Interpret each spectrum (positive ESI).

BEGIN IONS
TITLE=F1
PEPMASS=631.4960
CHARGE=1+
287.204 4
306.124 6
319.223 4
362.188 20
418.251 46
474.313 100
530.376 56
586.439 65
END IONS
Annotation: Unassigned. Retention 425 s.

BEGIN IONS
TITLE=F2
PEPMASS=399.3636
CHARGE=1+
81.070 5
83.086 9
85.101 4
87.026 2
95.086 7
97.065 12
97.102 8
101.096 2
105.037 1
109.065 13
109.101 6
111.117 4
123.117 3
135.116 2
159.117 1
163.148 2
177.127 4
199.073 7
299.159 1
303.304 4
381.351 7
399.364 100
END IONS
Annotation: Assigned ions: 381.351 C28H45+, 109.065 C7H9O+, 97.102 C7H13+, 97.065 C6H9O+, 95.086 C7H11+, 83.086 C6H11+. Composition C28H47O+; not identified further. Class: Steroids and steroid derivatives. Confidence 1.00. Retention 435 s.

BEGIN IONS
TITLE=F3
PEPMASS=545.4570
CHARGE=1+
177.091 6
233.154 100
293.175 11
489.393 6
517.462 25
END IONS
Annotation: Composition C35H61O4+; not identified further. Confidence 0.99. Retention 437 s.

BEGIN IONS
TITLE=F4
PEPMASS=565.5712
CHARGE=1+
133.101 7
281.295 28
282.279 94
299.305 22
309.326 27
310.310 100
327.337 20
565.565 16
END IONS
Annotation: No annotation. Retention 441 s.

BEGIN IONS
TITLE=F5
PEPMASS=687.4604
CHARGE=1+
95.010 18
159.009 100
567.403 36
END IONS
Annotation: No annotation. Retention 442 s.

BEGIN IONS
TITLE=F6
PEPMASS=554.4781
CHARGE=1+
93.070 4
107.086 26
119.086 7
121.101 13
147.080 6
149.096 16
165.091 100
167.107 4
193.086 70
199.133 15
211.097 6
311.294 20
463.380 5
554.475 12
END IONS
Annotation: Ion C33H64NO5+, likely [M+NH4]+ of C33H60O5; structure open. Confidence 0.94. Retention 442 s.

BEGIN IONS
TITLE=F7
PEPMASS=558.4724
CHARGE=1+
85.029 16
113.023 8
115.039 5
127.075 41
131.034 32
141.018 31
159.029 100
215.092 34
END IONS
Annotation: Peaks explained: 215.092 C10H15O5+, 159.029 C6H7O5+, 141.018 C6H5O4+, 131.034 C5H7O4+, 127.075 C7H11O2+, 85.029 C4H5O2+. Ion C32H64NO6+, likely [M+NH4]+ of C32H60O6; structure open. Class: Fatty Acyls. Confidence 0.99. Retention 443 s.

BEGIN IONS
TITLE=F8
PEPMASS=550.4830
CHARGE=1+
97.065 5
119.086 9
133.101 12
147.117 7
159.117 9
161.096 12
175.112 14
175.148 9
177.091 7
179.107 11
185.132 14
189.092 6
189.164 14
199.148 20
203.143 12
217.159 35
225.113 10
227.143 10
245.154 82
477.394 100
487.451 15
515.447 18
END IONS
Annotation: Assigned ions: 477.394 C30H53O4+, 245.154 C16H21O2+, 217.159 C15H21O+, 199.148 C15H19+. Composition C34H64NO4+; not identified further. Confidence 0.98. Retention 445 s.

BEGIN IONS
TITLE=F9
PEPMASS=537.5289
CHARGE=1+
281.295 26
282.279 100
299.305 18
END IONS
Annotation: No confident match or formula. Retention 449 s.

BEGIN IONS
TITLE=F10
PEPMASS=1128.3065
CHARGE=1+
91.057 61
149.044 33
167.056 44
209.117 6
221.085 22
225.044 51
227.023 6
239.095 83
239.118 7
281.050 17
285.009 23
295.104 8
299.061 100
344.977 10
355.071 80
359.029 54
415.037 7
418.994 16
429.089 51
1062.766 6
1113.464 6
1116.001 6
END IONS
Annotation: No confident match or formula. Retention 450 s.

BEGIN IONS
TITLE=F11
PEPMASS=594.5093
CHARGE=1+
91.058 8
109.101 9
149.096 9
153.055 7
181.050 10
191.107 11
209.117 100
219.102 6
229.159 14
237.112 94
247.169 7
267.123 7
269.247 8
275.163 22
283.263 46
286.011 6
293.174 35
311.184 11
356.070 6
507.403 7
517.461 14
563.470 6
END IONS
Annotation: Ion C36H68NO5+, likely [M+NH4]+ of C36H64O5; structure open. Confidence 0.97. Retention 450 s.

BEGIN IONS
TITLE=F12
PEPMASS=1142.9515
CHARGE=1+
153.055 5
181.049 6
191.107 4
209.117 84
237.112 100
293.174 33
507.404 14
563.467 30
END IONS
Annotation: No annotation. Retention 451 s.

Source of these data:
Sample origin: Amycolatopsis
Instrument: Q-Exactive
Preparation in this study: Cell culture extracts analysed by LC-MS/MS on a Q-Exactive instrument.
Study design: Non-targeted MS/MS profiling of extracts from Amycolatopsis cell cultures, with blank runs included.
Sample metadata: material: cell culture extract; method: Q-Exactive LC-MS/MS
Data set: Amycolatopsis Extracts
Repository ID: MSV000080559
